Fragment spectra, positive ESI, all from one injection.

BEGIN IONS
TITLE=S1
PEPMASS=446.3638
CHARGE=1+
81.071 1
82.066 2
93.071 1
95.086 3
99.045 1
105.071 3
106.066 2
107.073 2
119.086 3
120.081 2
121.089 1
122.097 6 C8H12N+
123.081 11 C8H11O+
131.074 1
146.097 8 C10H12N+
147.081 24 C10H11O+
164.107 100 C10H14NO+
165.091 33 C10H13O2+
182.117 3
184.889 3
242.847 1
446.368 2 precursor
END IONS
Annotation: Composition C28H48NO3+; not identified further. Retention time: 9.3 min.

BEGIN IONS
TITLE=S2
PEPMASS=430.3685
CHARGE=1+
81.071 8 C6H9+
83.086 3
90.977 4
91.055 9 C7H7+
93.071 100 C7H9+
95.086 8 C7H11+
105.070 8 C8H9+
107.086 3
109.102 6 C8H13+
110.097 17 C7H12N+
121.102 3
133.101 83 C10H13+
135.117 4
150.128 15 C10H16N+
151.112 64 C10H15O+
168.139 31 C10H18NO+
170.154 3
226.952 3
245.226 5
263.237 6 C18H31O+
280.264 3
430.369 18 precursor
END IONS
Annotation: Composition C28H48NO2+; not identified further. Retention time: 9.3 min.

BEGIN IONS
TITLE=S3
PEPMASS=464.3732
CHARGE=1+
81.071 3
82.066 5 C5H8N+
91.055 2
93.071 3
95.086 5 C7H11+
105.070 8 C8H9+
106.066 3
107.074 3
119.086 6 C9H11+
120.081 3
121.102 4
122.097 11 C8H12N+
123.081 15 C8H11O+
129.070 3
131.074 2
146.096 10 C10H12N+
147.081 20 C10H11O+
164.107 100 C10H14NO+
165.091 17 C10H13O2+
166.124 4 C10H16NO+
182.155 4 C11H20NO+
183.158 3
END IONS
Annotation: Composition C28H50NO4+; not identified further. Retention time: 9.4 min.

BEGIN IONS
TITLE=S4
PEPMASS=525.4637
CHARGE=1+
81.071 2
95.086 1
97.065 1
107.086 4 C8H11+
108.081 3
109.065 2
111.081 1
121.101 2
123.081 4
125.096 3
131.086 3
141.091 3
148.112 12 C10H14N+
149.096 88 C10H13O+
166.123 100 C10H16NO+
167.107 32 C10H15O2+
184.134 1
282.279 5
309.960 1
320.295 3
430.367 6
448.379 4
END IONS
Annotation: Composition C31H61N2O4+; not identified further. Retention time: 9.4 min.

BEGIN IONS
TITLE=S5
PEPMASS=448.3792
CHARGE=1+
81.071 2
91.055 1
93.071 1
95.086 2
96.081 1
97.102 2
107.086 3
108.081 4 C7H10N+
109.065 2
111.081 2
121.102 2
123.081 5 C8H11O+
125.097 3
131.086 4 C10H11+
141.091 3
148.112 11 C10H14N+
149.096 71 C10H13O+
166.123 100 C10H16NO+
167.107 16 C10H15O2+
282.279 2
320.295 3
END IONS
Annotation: Composition C28H50NO3+; not identified further. Retention time: 9.4 min.

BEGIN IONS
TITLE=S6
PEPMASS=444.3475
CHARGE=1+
90.977 1
91.055 1
95.086 2
117.058 2
133.053 4
134.061 1
148.076 14 C9H10NO+
149.084 6
151.076 25 C9H11O2+
165.078 3
165.091 3
166.086 2
177.091 6 C11H13O2+
180.102 100 C10H14NO2+
189.092 1
303.232 1
315.196 1
427.321 5
444.348 10 precursor
END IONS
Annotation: Composition C28H46NO3+; not identified further. Retention time: 9.5 min.

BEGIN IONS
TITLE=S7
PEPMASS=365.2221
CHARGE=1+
82.066 20 C5H8N+
83.050 6 C5H7O+
83.069 7
90.977 3
100.076 10 C5H10NO+
150.938 2
235.086 5
238.074 10 C14H10N2O2+•
251.082 76 C15H11N2O2+
252.090 58 C15H12N2O2+•
253.098 82 C15H13N2O2+
265.096 12
266.101 21
322.807 2
350.199 24
365.223 100 precursor
END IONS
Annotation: C23H29N2O2+; most likely C23H28N2O2 as [M+H]+. No structure assigned. Likely class: Anthracenes. Retention time: 9.5 min.
Possible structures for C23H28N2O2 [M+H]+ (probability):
  1-(methylamino)-4-(octylamino)anthracene-9,10-dione, CCCCCCCCNc1ccc(NC)c2c1C(=O)c1ccccc1C2=O: 0.47
  1-(2-ethylhexylamino)-4-(methylamino)anthracene-9,10-dione, CCCCC(CC)CNc1ccc(NC)c2c1C(=O)c1ccccc1C2=O: 0.18
  none of these: 0.35

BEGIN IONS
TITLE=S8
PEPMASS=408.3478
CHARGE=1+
84.082 5 C5H10N+
90.878 1
95.049 3
95.086 1
101.060 1
112.076 92 C6H10NO+
126.092 15 C7H12NO+
127.076 2
144.102 100 C7H14NO2+
199.947 1
305.979 1
END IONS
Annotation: Composition C25H46NO3+; not identified further. Retention time: 9.6 min.

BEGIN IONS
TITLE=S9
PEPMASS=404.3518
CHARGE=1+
79.055 18 C6H7+
81.070 3
83.086 2
91.055 3
93.070 3
95.086 10 C7H11+
96.081 6 C6H10N+
97.065 3
105.070 6 C8H9+
122.097 12 C8H12N+
123.081 13 C8H11O+
125.097 2
131.086 2
140.107 100 C8H14NO+
142.123 3
142.159 5 C9H20N+
149.097 2
157.884 2
157.930 2
238.149 2
282.279 2
404.351 16 precursor
END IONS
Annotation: Composition C26H46NO2+; not identified further. Retention time: 9.7 min.

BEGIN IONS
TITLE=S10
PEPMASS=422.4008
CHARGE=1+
81.071 12 C6H9+
82.946 2
83.086 1
90.977 2
95.086 3
97.102 1
121.102 1
123.117 3
140.144 9 C9H18N+
141.127 1
158.154 100 C9H20NO+
218.920 1
309.935 1
422.400 10 precursor
END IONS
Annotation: Composition C27H52NO2+; not identified further. Retention time: 9.7 min.

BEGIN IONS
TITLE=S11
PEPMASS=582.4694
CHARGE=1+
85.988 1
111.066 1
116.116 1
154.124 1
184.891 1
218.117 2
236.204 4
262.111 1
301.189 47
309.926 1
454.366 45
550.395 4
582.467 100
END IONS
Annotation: No annotation. Retention time: 9.8 min.

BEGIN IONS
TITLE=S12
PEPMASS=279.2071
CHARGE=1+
79.055 3
81.071 21 C6H9+
86.097 25 C5H12N+
91.055 2
93.071 40 C7H9+
95.086 18 C7H11+
109.102 10 C8H13+
112.076 66 C6H10NO+
123.117 4
129.103 100 C6H13N2O+
133.101 26 C10H13+
135.117 3
137.133 3
147.979 2
149.024 5
149.132 3
150.128 24 C10H16N+
151.112 15 C10H15O+
219.057 5
279.207 45 precursor
END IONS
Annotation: Composition C16H27N2O2+; not identified further. Retention time: 9.8 min.

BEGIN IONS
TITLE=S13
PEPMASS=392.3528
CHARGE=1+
81.071 7 C6H9+
83.086 9 C6H11+
91.055 22 C7H7+
93.071 100 C7H9+
95.050 6 C6H7O+
95.086 7 C7H11+
97.102 6 C7H13+
110.097 33 C7H12N+
111.081 32 C7H11O+
111.118 3
114.092 2
121.102 3
128.107 21 C7H14NO+
135.117 5 C10H15+
149.024 3
149.133 3
154.123 5 C9H16NO+
247.243 9 C18H31+
256.264 3
265.253 6 C18H33O+
282.279 23 C18H36NO+
392.351 3 precursor
END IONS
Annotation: Composition C25H46NO2+; not identified further. Retention time: 9.9 min.

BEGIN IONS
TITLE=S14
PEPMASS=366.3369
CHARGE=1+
82.066 100 C5H8N+
83.050 24 C5H7O+
100.076 44 C5H10NO+
181.235 3
184.890 4
END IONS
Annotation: Composition C23H44NO2+; not identified further. Retention time: 9.9 min.

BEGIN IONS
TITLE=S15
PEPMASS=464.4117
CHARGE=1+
81.071 4 C6H9+
84.081 2
86.097 1
93.070 1
95.086 3
98.097 1
119.086 2
121.101 1
128.144 21 C8H18N+
130.159 3
135.117 3
147.117 3
156.138 8 C9H18NO+
164.144 2
165.128 1
173.165 20
182.154 100 C11H20NO+
185.165 23
200.165 94 C11H22NO2+
428.391 2
446.400 8 C29H52NO2+
464.410 2 precursor
END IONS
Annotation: Composition C29H54NO3+; not identified further. Retention time: 9.9 min.

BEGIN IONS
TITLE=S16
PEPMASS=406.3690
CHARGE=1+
79.055 1
81.071 5 C6H9+
84.082 3
88.076 2
91.055 11 C7H7+
93.071 100 C7H9+
95.050 3
98.097 2
102.092 1
105.070 9 C8H9+
107.086 4 C8H11+
109.102 4
110.097 24 C7H12N+
124.113 1
125.097 4 C8H13O+
133.101 75 C10H13+
142.123 3
150.128 11 C10H16N+
151.112 33 C10H15O+
168.139 51 C10H18NO+
256.264 50 C16H34NO+
406.370 5 precursor
END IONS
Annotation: Composition C26H48NO2+; not identified further. Retention time: 9.9 min.

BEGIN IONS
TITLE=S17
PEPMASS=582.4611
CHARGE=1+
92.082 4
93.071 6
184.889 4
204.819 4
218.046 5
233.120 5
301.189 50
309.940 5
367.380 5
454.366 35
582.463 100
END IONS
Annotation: Unassigned. Retention time: 9.9 min.

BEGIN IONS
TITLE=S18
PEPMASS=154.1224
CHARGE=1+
81.034 2
81.070 4 C6H9+
83.086 3
91.055 37 C7H7+
93.070 100 C7H9+
95.050 6 C6H7O+
95.061 4
95.086 12 C7H11+
98.097 3
108.081 3
109.077 2
109.102 10 C8H13+
110.097 18 C7H12N+
111.081 7 C7H11O+
111.092 3
112.051 2
112.088 6
119.086 21 C9H11+
136.086 2
136.112 18 C9H14N+
137.096 6 C9H13O+
154.123 85 precursor
END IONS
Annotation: Composition C9H16NO+; not identified further. Retention time: 10.0 min.

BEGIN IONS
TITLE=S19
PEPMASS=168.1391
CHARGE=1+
81.070 6 C6H9+
86.061 4
91.055 12 C7H7+
93.071 100 C7H9+
98.097 8 C6H12N+
105.071 8 C8H9+
107.086 6 C8H11+
109.077 18
110.097 89 C7H12N+
122.072 4
125.083 11
126.068 17
126.076 16
126.086 7
126.103 9
127.051 4
127.087 4
133.102 33 C10H13+
141.066 5
150.128 4
151.112 9 C10H15O+
168.138 54 precursor
END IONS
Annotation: Composition C10H18NO+; not identified further. May be an in-source fragment. Retention time: 10.0 min.

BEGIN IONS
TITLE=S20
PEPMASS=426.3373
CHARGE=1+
81.071 5 C6H9+
83.086 5 C6H11+
93.071 2
95.086 6 C7H11+
97.102 5 C7H13+
107.086 2
109.102 4
111.117 2
115.055 2
117.070 27 C9H9+
121.102 4
135.117 4 C10H15+
142.939 4
144.081 100 C10H10N+
145.065 9 C10H9O+
149.132 3
162.092 15 C10H12NO+
247.242 4 C18H31+
265.253 6 C18H33O+
282.279 3
385.179 5
426.336 1 precursor
END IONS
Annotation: Composition C28H44NO2+; not identified further. Retention time: 10.1 min.

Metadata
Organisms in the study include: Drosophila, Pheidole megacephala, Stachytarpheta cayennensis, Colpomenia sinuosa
Instrument: Q Exactive
Method: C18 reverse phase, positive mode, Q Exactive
Latitude and longitude as deposited: 21.64 N, 158.07 W
Extract: methanol (100%)
Material: seawater dissolved organic matter
Title: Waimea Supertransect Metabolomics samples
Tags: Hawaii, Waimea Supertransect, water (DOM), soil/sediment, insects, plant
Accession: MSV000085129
